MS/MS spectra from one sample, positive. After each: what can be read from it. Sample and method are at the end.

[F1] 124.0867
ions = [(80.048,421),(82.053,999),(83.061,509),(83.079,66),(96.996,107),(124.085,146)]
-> Ion formula C6H10N3+; adduct and structure open.
Assigned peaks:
  m/z 83.061 C4H7N2+

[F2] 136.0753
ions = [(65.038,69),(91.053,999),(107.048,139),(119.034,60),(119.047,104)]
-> Ion formula C8H10NO+; adduct and structure open.
Assigned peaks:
  m/z 65.038 C5H5+
  m/z 91.053 C7H7+
  m/z 107.048 C7H7O+

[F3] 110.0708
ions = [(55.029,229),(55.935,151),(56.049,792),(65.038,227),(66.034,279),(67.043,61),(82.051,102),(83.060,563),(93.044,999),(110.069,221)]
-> Ion formula C5H8N3+; adduct and structure open.
Assigned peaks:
  m/z 55.029 C2H3N2+
  m/z 56.049 C3H6N+
  m/z 66.034 C4H4N+
  m/z 83.060 C4H7N2+
  m/z 93.044 C5H5N2+

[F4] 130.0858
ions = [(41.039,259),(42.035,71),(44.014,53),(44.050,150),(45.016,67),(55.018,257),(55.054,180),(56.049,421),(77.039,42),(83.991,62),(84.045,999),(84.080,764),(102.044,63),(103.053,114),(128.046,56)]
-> Likely formula C6H11NO2 ([M+H]+, ion C6H12NO2+).
Possible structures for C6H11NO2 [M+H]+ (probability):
  Nipecotic acid, O=C(O)C1CCCNC1: 41%
  Isonipecotic acid, O=C(O)C1CCNCC1: 3%
  other: 56%
Assigned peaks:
  m/z 41.039 C3H5+
  m/z 44.014 CH2NO+
  m/z 44.050 C2H6N+
  m/z 55.018 C3H3O+
  m/z 55.054 C4H7+
  m/z 56.049 C3H6N+
  m/z 77.039 C6H5+
  m/z 84.045 C4H6NO+
  m/z 84.080 C5H10N+

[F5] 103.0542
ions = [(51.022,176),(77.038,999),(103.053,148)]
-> Ion formula C8H7+; adduct and structure open.
Assigned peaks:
  m/z 51.022 C4H3+
  m/z 77.038 C6H5+

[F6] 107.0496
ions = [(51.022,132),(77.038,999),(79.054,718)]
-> Ion formula C7H7O+; adduct and structure open.
Assigned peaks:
  m/z 51.022 C4H3+
  m/z 77.038 C6H5+
  m/z 79.054 C6H7+

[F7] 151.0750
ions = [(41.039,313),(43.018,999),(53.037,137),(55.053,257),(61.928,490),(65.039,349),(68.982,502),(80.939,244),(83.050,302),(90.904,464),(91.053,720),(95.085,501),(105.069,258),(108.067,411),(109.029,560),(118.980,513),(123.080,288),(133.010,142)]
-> Ion formula C9H11O2+; adduct and structure open.
Possible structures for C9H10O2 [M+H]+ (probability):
  1-Phenylethyl formate, CC(OC=O)c1ccccc1: 9%
  6-methyl-5,6-dihydro-4H-1-benzofuran-2-one, CC1C=C2OC(=O)C=C2CC1: 4%
  other: 87%
Assigned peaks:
  m/z 41.039 C3H5+
  m/z 43.018 C2H3O+
  m/z 55.053 C4H7+
  m/z 65.039 C5H5+
  m/z 91.053 C7H7+
  m/z 95.085 C7H11+
  m/z 105.069 C8H9+
  m/z 109.029 C6H5O2+
  m/z 123.080 C8H11O+

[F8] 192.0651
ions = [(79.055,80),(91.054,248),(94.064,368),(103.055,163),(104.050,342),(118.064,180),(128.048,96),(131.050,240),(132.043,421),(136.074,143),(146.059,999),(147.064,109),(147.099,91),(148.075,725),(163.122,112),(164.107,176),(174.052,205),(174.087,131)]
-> Likely formula C10H9NO3 ([M+H]+, ion C10H10NO3+).
Possible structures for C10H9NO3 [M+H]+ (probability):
  4-anilino-4-oxobut-2-enoic acid, O=C(O)C=CC(=O)Nc1ccccc1: 39%
  other: 61%
Assigned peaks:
  m/z 79.055 C6H7+
  m/z 91.054 C7H7+
  m/z 94.064 C6H8N+
  m/z 103.055 C8H7+
  m/z 104.050 C7H6N+
  m/z 118.064 C8H8N+
  m/z 132.043 C8H6NO+
  m/z 136.074 C8H10NO+
  m/z 146.059 C9H8NO+
  m/z 148.075 C9H10NO+

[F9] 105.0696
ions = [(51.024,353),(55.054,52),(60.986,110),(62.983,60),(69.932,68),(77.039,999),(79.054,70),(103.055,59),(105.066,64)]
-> Ion formula C8H9+; adduct and structure open.
Assigned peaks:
  m/z 51.024 C4H3+
  m/z 55.054 C4H7+
  m/z 77.039 C6H5+
  m/z 79.054 C6H7+

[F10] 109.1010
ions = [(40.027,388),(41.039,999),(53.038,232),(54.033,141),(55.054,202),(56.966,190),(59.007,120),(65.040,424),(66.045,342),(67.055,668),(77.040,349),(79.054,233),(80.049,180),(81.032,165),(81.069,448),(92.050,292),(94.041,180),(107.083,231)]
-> Ion formula C8H13+; adduct and structure open.
Assigned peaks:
  m/z 41.039 C3H5+
  m/z 53.038 C4H5+
  m/z 55.054 C4H7+
  m/z 65.040 C5H5+
  m/z 67.055 C5H7+
  m/z 79.054 C6H7+
  m/z 81.069 C6H9+

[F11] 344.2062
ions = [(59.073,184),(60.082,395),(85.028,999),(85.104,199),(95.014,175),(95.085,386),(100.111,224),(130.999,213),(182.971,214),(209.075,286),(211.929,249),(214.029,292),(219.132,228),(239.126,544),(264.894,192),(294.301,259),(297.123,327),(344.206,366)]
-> [M+H]+ of CAR 10:2;O2, C17H29NO6 (rule-based lipid annotation).
Assigned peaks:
  m/z 60.082 C3H10N+
  m/z 85.028 C4H5O2+
  m/z 95.085 C7H11+
  m/z 100.111 C6H14N+
  m/z 239.126 C13H19O4+
  m/z 344.206 C17H30NO6+ precursor

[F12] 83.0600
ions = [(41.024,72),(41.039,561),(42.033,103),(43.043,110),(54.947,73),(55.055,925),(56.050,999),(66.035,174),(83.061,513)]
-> Likely formula C4H6N2 ([M+H]+, ion C4H7N2+).
Possible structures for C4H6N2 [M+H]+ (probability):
  2-Methylimidazole, Cc1ncc[nH]1: 12%
  other: 88%
Assigned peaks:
  m/z 41.039 C3H5+
  m/z 42.033 C2H4N+
  m/z 56.050 C3H6N+
  m/z 66.035 C4H4N+
  m/z 83.061 C4H7N2+ precursor

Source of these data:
Organism: Homo sapiens
Instrument: 6545 Q-TOF LC/MS
Project: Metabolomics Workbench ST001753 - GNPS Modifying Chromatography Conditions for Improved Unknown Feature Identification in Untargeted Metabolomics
